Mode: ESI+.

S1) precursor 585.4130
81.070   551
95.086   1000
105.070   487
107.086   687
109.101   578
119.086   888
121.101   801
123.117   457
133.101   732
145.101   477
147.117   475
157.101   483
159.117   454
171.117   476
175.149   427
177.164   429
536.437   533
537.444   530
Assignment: Ion C36H57O6+; neutral C36H56O6, RDBE 9; structure open. Eluted at 668 s.
Annotated peaks: 81.070 C6H9+; 95.086 C7H11+; 105.070 C8H9+; 107.086 C8H11+; 109.101 C8H13+; 119.086 C9H11+; 121.101 C9H13+; 123.117 C9H15+; 133.101 C10H13+; 145.101 C11H13+; 147.117 C11H15+; 157.101 C12H13+; 159.117 C12H15+; 171.117 C13H15+; 175.149 C13H19+; 177.164 C13H21+

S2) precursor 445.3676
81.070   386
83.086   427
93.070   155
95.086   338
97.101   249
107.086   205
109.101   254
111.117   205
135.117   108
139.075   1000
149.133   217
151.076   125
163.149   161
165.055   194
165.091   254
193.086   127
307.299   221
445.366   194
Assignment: The ion is C29H49O3+. Confidence 0.98. Eluted at 668 s.
Annotated peaks: 81.070 C6H9+; 83.086 C6H11+; 93.070 C7H9+; 95.086 C7H11+; 97.101 C7H13+; 107.086 C8H11+; 109.101 C8H13+; 111.117 C8H15+; 135.117 C10H15+; 139.075 C8H11O2+; 149.133 C11H17+; 151.076 C9H11O2+; 163.149 C12H19+; 165.055 C9H9O3+; 165.091 C10H13O2+; 193.086 C11H13O3+; 307.299 C21H39O+; 445.366 C29H49O3+ precursor

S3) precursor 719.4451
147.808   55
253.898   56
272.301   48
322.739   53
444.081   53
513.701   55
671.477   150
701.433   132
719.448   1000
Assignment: Unknown. Eluted at 674 s.

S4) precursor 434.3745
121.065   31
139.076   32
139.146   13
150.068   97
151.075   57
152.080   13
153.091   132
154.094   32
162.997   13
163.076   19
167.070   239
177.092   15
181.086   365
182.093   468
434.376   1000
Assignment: Not annotated. Eluted at 682 s.

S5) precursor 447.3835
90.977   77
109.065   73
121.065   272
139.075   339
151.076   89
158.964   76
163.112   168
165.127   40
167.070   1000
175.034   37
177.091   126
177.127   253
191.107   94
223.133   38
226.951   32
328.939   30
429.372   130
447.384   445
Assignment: Tentative composition C29H51O3+. Confidence 0.65. Eluted at 689 s.
Annotated peaks: 109.065 C7H9O+; 121.065 C8H9O+; 139.075 C8H11O2+; 151.076 C9H11O2+; 163.112 C11H15O+; 167.070 C9H11O3+; 177.091 C11H13O2+; 177.127 C12H17O+; 191.107 C12H15O2+; 429.372 C29H49O2+ loss of H2O; 447.384 C29H51O3+ precursor

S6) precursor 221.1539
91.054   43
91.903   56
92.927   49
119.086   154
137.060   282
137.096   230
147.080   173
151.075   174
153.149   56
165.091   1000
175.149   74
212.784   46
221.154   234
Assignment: The ion is C14H21O2+. Confidence 1.00. Eluted at 700 s.
Annotated peaks: 91.054 C7H7+; 119.086 C9H11+; 137.060 C8H9O2+ loss of C6H12; 137.096 C9H13O+ loss of C5H8O; 147.080 C10H11O+ loss of C4H10O; 151.075 C9H11O2+ loss of C5H10; 165.091 C10H13O2+ loss of C4H8; 175.149 C13H19+ loss of CH2O2; 221.154 C14H21O2+ precursor

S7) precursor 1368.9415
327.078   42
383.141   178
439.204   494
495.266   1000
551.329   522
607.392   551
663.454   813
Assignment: No confident match or formula. Eluted at 706 s.

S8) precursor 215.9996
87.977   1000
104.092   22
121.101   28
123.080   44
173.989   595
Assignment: No annotation. Eluted at 719 s.

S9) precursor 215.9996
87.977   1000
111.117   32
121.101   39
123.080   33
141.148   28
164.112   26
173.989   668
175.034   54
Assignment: No annotation. Eluted at 724 s.

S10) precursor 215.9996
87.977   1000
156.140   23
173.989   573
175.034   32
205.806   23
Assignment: No confident match or formula. Eluted at 746 s.

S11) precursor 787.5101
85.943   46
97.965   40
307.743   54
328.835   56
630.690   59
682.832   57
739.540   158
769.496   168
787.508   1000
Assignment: Unassigned. Eluted at 754 s.

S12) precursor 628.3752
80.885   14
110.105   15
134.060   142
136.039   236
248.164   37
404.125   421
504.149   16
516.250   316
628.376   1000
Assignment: C38H49N3O5, seen as [M+H]+. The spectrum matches Bemotrizinol, Oc1cc(OCC(CC)CCCC)ccc1-c1nc(-c2ccc(OC)cc2)nc(-c2ccc(OCC(CC)CCCC)cc2O)n1 (MSI level 2). Stereochemistry is not determined. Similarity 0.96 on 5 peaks. Eluted at 769 s.
Annotated peaks: 134.060 C8H8NO+; 136.039 C7H6NO2+; 248.164 C15H22NO2+; 404.125 C22H18N3O5+; 516.250 C30H34N3O5+; 628.376 C38H50N3O5+ precursor

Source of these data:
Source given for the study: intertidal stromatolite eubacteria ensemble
Mass spectrometer: Q Exactive
Preparation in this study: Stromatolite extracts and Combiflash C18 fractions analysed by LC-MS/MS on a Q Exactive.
Run details: setting: intertidal pool
Title: South African Stromatolites 03/18 Scoenmakerskop
MassIVE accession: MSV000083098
